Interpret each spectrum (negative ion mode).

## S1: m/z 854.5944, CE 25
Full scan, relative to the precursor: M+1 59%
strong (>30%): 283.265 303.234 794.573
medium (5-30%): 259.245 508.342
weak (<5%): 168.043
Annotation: Head-group and chain ions give phosphatidylcholine: PC 18:0_20:4, C46H84NO8P, [M+HCOO]-. RT 10.7 min.
Annotated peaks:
794.573 C45H81NO8P- (loss of C2H4O2)
508.342 C25H51NO7P-
303.234 C20H31O2-
283.265 C18H35O2-
259.245 C19H31-

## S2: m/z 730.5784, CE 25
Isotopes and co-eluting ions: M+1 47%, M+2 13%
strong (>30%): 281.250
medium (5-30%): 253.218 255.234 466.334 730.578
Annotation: [M-H]- of PE O-36:1, C41H82NO7P. (p = 0.96). RT 11.3 min.
Annotated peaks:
730.578 precursor
281.250 C18H33O2-
255.234 C16H31O2-
253.218 C16H29O2-

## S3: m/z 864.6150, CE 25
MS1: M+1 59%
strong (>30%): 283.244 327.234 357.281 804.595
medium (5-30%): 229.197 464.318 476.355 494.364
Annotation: [M+HCOO]- of PC O-40:6, C48H86NO7P. (p = 0.94). RT 11.0 min.
Annotated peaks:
804.595 C47H83NO7P- (loss of C2H4O2)
464.318 C30H42NO3-
357.281 C24H37O2-
327.234 C22H31O2-
283.244 C21H31-
229.197 C17H25-

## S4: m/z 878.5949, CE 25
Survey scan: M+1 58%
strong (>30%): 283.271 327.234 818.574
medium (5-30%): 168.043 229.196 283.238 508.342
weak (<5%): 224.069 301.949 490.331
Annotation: Ion formula C49H85NO10P-; adduct and structure open. (p = 1.00). RT 10.3 min.
Annotated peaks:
818.574 C47H81NO8P- (loss of C2H4O2)
508.342 C25H51NO7P-
327.234 C22H31O2-
229.196 C17H25-
168.043 C4H11NO4P-

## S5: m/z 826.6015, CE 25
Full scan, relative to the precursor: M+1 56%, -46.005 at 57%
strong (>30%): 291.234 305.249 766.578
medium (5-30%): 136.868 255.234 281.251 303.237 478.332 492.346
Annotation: Ion formula C46H85NO9P-; adduct and structure open. (p = 0.94). RT 11.4 min.
Annotated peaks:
766.578 C44H81NO7P- (loss of C2H4O2)
492.346 C25H51NO6P-
478.332 C24H49NO6P-
305.249 C20H33O2-
291.234 C19H31O2-
255.234 C16H31O2-

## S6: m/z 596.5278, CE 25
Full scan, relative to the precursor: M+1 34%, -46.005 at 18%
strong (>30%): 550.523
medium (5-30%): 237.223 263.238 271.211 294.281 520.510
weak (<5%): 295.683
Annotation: Ion formula C36H70NO5-; adduct and structure open. Likely class: Sphingolipids. (p = 1.00). RT 11.3 min.
Annotated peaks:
550.523 C35H68NO3- (loss of CH2O2)
294.281 C19H36NO-
263.238 C18H31O-
237.223 C16H29O-

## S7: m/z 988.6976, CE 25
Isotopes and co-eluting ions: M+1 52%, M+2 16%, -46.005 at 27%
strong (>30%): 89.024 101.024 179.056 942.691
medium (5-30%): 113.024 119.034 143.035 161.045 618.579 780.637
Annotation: Ion formula C53H98NO15-; adduct and structure open. Likely class: Sphingolipids. (p = 0.93). RT 11.6 min.
Annotated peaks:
942.691 C52H96NO13- (loss of CH2O2)
780.637 C46H86NO8-
179.056 C6H11O6-
143.035 C6H7O4-
113.024 C5H5O3-

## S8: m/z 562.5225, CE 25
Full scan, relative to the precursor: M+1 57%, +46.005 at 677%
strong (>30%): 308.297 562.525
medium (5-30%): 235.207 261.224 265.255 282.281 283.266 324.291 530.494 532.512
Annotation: Ion formula C36H68NO3-; adduct and structure open. (p = 1.00). RT 10.9 min.
Annotated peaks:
562.525 precursor
532.512 C35H66NO2- (loss of CH2O)
324.291 C20H38NO2-
308.297 C20H38NO-
283.266 C18H35O2-
282.281 C18H36NO-
265.255 C18H33O-
235.207 C16H27O-

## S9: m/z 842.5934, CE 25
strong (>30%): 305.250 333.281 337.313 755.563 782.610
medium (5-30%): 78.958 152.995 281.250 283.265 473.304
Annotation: Ion formula C46H85NO10P-; adduct and structure open. Likely class: Glycerophospholipids. (p = 0.95). RT 11.9 min.
Annotated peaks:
755.563 C43H80O8P- (loss of C3H5NO2)
473.304 C25H46O6P-
337.313 C22H41O2-
333.281 C22H37O2-
305.250 C20H33O2-
283.265 C18H35O2-
281.250 C18H33O2-
152.995 C3H6O5P-

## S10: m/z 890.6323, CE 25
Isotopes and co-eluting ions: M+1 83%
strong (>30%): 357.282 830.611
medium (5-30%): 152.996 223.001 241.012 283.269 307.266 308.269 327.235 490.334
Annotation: [M+HCOO]- of PC O-42:7, C50H88NO7P. (p = 0.96). RT 10.9 min.
Annotated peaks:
830.611 C49H85NO7P- (loss of C2H4O2)
357.282 C24H37O2-
327.235 C22H31O2-
307.266 C20H35O2-
241.012 C6H10O8P-
152.996 C3H6O5P-

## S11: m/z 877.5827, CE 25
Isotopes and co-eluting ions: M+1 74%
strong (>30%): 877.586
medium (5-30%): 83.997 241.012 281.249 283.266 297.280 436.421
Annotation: PI 18:1_19:0, C46H87O13P, [M-H]-; phosphatidylinositol by its class-specific fragments. RT 11.0 min.
Annotated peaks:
877.586 precursor
283.266 C18H35O2-
281.249 C18H33O2-
241.012 C6H10O8P-

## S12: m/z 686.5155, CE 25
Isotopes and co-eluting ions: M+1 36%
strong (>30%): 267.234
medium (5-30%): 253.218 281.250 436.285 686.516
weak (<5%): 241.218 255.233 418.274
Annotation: Ion formula C38H73NO7P-; adduct and structure open. Likely class: Glycerophospholipids. (p = 1.00). RT 10.9 min.
Annotated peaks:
686.516 precursor
436.285 C21H43NO6P-
281.250 C18H33O2-
267.234 C17H31O2-
253.218 C16H29O2-
241.218 C15H29O2-

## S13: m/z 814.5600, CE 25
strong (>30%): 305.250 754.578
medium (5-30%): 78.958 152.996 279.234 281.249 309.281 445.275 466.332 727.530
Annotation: Ion formula C44H81NO10P-; adduct and structure open. Likely class: Glycerophospholipids. (p = 0.91). RT 10.7 min.
Annotated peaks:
727.530 C41H76O8P- (loss of C3H5NO2)
466.332 C23H49NO6P-
445.275 C30H37O3-
309.281 C20H37O2-
305.250 C20H33O2-
281.249 C18H33O2-
279.234 C18H31O2-
152.996 C3H6O5P-

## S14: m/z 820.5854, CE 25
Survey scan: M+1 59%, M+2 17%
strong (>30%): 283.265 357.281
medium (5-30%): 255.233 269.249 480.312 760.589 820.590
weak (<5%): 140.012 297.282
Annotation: Ion C47H83NO8P-, likely [M-H]- of C47H84NO8P; structure open. Likely class: Glycerophospholipids. (p = 0.92). RT 11.8 min.
Annotated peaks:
820.590 precursor
480.312 C23H47NO7P-
357.281 C24H37O2-
283.265 C18H35O2-
269.249 C17H33O2-
255.233 C16H31O2-

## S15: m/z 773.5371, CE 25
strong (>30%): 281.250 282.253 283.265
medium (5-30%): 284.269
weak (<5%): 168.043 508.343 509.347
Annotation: Ion C42H78O10P-, likely [M-H]- of C42H79O10P; structure open. Likely class: Glycerophospholipids. (p = 0.91). RT 11.7 min.
Annotated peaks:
283.265 C18H35O2-
281.250 C18H33O2-

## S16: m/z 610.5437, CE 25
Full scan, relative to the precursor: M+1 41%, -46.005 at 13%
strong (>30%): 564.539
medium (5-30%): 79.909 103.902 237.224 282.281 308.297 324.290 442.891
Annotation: Ion formula C37H72NO5-; adduct and structure open. Likely class: Sphingolipids. (p = 1.00). RT 11.8 min.
Annotated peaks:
564.539 C36H70NO3- (loss of CH2O2)
308.297 C20H38NO-
282.281 C18H36NO-
237.224 C16H29O-

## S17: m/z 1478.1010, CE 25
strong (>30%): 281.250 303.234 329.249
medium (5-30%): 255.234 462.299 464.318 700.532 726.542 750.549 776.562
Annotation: Tentative composition C84H155N2O14P2-. RT 11.5 min.
Annotated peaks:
464.318 C30H42NO3-
303.234 C20H31O2-
281.250 C18H33O2-
255.234 C16H31O2-

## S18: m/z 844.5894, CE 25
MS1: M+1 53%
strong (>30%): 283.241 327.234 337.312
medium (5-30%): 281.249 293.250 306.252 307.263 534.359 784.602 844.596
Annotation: Lipid: PE 22:1_22:6 (C49H84NO8P, [M-H]-). RT 11.8 min.
Annotated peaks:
844.596 precursor
534.359 C27H53NO7P-
337.312 C22H41O2-
327.234 C22H31O2-
293.250 C19H33O2-
281.249 C18H33O2-

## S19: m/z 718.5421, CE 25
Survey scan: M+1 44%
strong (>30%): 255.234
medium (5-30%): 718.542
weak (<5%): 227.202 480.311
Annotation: Ion formula C39H77NO8P-; adduct and structure open. Likely class: Glycerophospholipids. (p = 1.00). RT 10.5 min.
Annotated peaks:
718.542 precursor
255.234 C16H31O2-

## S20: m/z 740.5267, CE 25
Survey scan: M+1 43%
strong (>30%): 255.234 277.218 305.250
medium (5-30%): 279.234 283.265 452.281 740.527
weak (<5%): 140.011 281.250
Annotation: Lipid: PE 36:3 (C41H76NO8P, [M-H]-). Sum composition; the individual chains are not resolved. RT 10.7 min.
Annotated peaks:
740.527 precursor
305.250 C20H33O2-
283.265 C18H35O2-
281.250 C18H33O2-
279.234 C18H31O2-
277.218 C18H29O2-
255.234 C16H31O2-

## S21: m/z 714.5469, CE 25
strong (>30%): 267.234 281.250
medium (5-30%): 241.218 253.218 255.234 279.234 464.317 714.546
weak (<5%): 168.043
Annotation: Ion C40H77NO7P-, likely [M-H]- of C40H78NO7P; structure open. Likely class: Glycerophospholipids. (p = 0.99). RT 10.5 min.
Annotated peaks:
714.546 precursor
464.317 C23H47NO6P-
281.250 C18H33O2-
279.234 C18H31O2-
267.234 C17H31O2-
255.234 C16H31O2-
253.218 C16H29O2-
241.218 C15H29O2-

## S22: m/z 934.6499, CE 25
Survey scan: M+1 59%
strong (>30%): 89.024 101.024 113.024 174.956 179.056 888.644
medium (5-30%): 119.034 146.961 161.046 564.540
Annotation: Ion formula C49H92NO15-; adduct and structure open. (p = 0.96). RT 10.4 min.
Annotated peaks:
888.644 C48H90NO13- (loss of CH2O2)
564.540 C36H70NO3-
179.056 C6H11O6-
161.046 C6H9O5-
113.024 C5H5O3-
89.024 C3H5O3-

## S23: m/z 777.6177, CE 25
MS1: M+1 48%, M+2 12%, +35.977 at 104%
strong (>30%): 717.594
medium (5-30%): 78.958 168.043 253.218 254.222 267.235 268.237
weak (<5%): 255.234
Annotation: [M+HCOO]- of SM 36:0;O2, C41H85N2O6P (rule-based lipid annotation). Sum composition; the individual chains are not resolved. RT 10.9 min.
Annotated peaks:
717.594 C40H82N2O6P- (loss of C2H4O2)
267.235 C17H31O2-
255.234 C16H31O2-
253.218 C16H29O2-
168.043 C4H11NO4P-

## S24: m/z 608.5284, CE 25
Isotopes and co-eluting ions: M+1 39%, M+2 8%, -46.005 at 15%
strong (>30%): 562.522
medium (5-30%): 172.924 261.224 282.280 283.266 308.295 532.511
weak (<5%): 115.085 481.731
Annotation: Ion formula C37H70NO5-; adduct and structure open. (p = 1.00). RT 10.8 min.
Annotated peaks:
562.522 C36H68NO3- (loss of CH2O2)
532.511 C35H66NO2- (loss of C2H4O3)
283.266 C18H35O2-
282.280 C18H36NO-
261.224 C18H29O-

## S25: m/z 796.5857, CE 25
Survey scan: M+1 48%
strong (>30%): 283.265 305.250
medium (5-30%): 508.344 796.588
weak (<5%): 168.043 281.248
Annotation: Ion C45H83NO8P-, likely [M-H]- of C45H84NO8P; structure open. (p = 0.99). RT 11.5 min.
Annotated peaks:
796.588 precursor
305.250 C20H33O2-
283.265 C18H35O2-
Ranked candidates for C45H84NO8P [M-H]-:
0.22 CCCCCCCCC=CCC=CCC=CCCCC(=O)OC(COC(=O)CCCCCCCCCCCCCCCCC)COP(=O)(O)OCCN(C)C
0.06 CCCCCCCCC=CCC=CCC=CCCCC(=O)OCC(COP(=O)(O)OCCN(C)C)OC(=O)CCCCCCCCCCCCCCCCC
0.72 something else

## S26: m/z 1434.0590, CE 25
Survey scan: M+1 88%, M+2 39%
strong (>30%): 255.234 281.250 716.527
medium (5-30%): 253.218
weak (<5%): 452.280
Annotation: Ion formula C78H151N2O16P2-; adduct and structure open. Likely class: Glycerophospholipids. Another ion of the same compound would help confirm this. (p = 0.98). RT 10.9 min.
Annotated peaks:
452.280 C21H43NO7P-
281.250 C18H33O2-
255.234 C16H31O2-
253.218 C16H29O2-

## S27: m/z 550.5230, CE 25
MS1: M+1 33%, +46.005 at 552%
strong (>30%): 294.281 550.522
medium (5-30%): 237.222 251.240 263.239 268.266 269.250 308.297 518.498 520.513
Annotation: Level 3: C35H69NO3 | [M-H]- | Cer 35:1;O2 or isomer. (ceramide). RT 11.3 min.
Annotated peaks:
550.522 precursor
520.513 C34H66NO2- (loss of CH2O)
294.281 C19H36NO-
269.250 C17H33O2-
268.266 C17H34NO-
263.239 C18H31O-
251.240 C17H31O-

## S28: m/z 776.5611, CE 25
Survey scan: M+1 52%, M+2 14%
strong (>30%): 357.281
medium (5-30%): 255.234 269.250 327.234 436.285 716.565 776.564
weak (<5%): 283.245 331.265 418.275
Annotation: Ion C45H79NO7P-, likely [M-H]- of C45H80NO7P; structure open. Likely class: Glycerophospholipids. (p = 0.98). RT 11.3 min.
Annotated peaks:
776.564 precursor
436.285 C21H43NO6P-
418.275 C21H41NO5P-
357.281 C24H37O2-
327.234 C22H31O2-
283.245 C21H31-
269.250 C17H33O2-
255.234 C16H31O2-

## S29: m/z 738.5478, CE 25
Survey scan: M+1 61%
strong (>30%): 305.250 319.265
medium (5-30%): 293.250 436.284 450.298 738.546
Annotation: Ion C42H77NO7P-, likely [M-H]- of C42H78NO7P; structure open. Likely class: Glycerophospholipids. (p = 0.97). RT 11.5 min.
Annotated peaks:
738.546 precursor
436.284 C21H43NO6P-
319.265 C21H35O2-
305.250 C20H33O2-
293.250 C19H33O2-

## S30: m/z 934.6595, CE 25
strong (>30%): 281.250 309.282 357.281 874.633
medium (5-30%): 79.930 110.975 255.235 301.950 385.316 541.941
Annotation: Level 3: PC 20:1_24:5 | C52H92NO8P | [M+HCOO]-. Chain lengths come from the fragments; sn-positions and double-bond positions are open. RT 11.5 min.
Annotated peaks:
357.281 C24H37O2-
281.250 C18H33O2-
255.235 C16H31O2-

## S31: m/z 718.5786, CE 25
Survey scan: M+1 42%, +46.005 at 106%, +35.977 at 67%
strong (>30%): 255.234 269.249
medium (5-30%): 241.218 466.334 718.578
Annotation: Ion C40H81NO7P-, likely [M-H]- of C40H82NO7P; structure open. Likely class: Glycerophospholipids. (p = 0.94). RT 11.5 min.
Annotated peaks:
718.578 precursor
269.249 C17H33O2-
255.234 C16H31O2-
241.218 C15H29O2-

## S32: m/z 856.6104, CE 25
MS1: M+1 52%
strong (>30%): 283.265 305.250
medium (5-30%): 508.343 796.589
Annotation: Head-group and chain ions give phosphatidylcholine: PC 18:0_20:3, C46H86NO8P, [M+HCOO]-. RT 11.4 min.
Annotated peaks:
796.589 C45H83NO8P- (loss of C2H4O2)
508.343 C25H51NO7P-
305.250 C20H33O2-
283.265 C18H35O2-

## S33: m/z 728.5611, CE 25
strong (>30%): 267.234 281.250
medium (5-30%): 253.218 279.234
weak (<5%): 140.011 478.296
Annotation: Ion C41H79NO7P-, likely [M-H]- of C41H80NO7P; structure open. Likely class: Glycerophospholipids. (p = 0.96). RT 10.4 min.
Annotated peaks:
281.250 C18H33O2-
279.234 C18H31O2-
267.234 C17H31O2-
253.218 C16H29O2-

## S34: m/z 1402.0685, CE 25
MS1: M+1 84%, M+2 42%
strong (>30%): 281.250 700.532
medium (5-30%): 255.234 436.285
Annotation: Ion formula C78H151N2O14P2-; adduct and structure open. Likely class: Glycerophospholipids. Another ion of the same compound would help confirm this. (p = 0.98). RT 11.5 min.
Annotated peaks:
436.285 C21H43NO6P-
281.250 C18H33O2-
255.234 C16H31O2-

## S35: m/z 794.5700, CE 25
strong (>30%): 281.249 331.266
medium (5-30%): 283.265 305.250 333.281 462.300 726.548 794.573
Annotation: Ion C45H81NO8P-, likely [M-H]- of C45H82NO8P; structure open. (p = 0.99). RT 11.6 min.
Annotated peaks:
794.573 precursor
726.548 C41H77NO7P- (loss of C4H4O)
462.300 C23H45NO6P-
333.281 C22H37O2-
331.266 C22H35O2-
305.250 C20H33O2-
283.265 C18H35O2-
281.249 C18H33O2-

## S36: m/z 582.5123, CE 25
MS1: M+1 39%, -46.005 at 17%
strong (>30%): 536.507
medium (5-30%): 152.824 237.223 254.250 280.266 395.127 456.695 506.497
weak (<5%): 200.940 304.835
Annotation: Ion formula C35H68NO5-; adduct and structure open. Likely class: Sphingolipids. (p = 1.00). RT 10.7 min.
Annotated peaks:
536.507 C34H66NO3- (loss of CH2O2)
506.497 C33H64NO2- (loss of C2H4O3)
280.266 C18H34NO-
254.250 C16H32NO-
237.223 C16H29O-

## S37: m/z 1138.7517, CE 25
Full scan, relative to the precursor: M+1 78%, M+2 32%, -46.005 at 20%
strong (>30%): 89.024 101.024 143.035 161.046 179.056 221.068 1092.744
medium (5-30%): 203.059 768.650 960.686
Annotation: Ion formula C58H108NO20-; adduct and structure open. Likely class: Sphingolipids. (p = 0.92). RT 11.9 min.
Annotated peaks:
1092.744 C57H106NO18- (loss of CH2O2)
960.686 C48H98NO17-
221.068 C8H13O7-
203.059 C11H9NO3-•
179.056 C6H11O6-
161.046 C6H9O5-
143.035 C6H7O4-
101.024 C4H5O3-
89.024 C3H5O3-

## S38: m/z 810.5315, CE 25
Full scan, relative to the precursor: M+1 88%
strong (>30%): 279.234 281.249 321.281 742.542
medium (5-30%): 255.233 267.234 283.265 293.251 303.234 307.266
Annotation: Ion C44H77NO10P-, likely [M+HCOO]- of C43H76NO8P; structure open. (p = 0.95). RT 11.4 min.
Annotated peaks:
321.281 C21H37O2-
307.266 C20H35O2-
303.234 C20H31O2-
283.265 C18H35O2-
281.249 C18H33O2-
279.234 C18H31O2-
267.234 C17H31O2-
255.233 C16H31O2-

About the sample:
Organism or sample type: Homo sapiens
Acquired on: ABI Sciex 6600 TripleTOF
Study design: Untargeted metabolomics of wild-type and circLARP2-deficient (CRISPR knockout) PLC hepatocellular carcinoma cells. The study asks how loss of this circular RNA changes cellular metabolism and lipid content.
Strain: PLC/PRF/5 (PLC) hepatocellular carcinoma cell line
Material: Cultured cells
Genotype: wild type
Run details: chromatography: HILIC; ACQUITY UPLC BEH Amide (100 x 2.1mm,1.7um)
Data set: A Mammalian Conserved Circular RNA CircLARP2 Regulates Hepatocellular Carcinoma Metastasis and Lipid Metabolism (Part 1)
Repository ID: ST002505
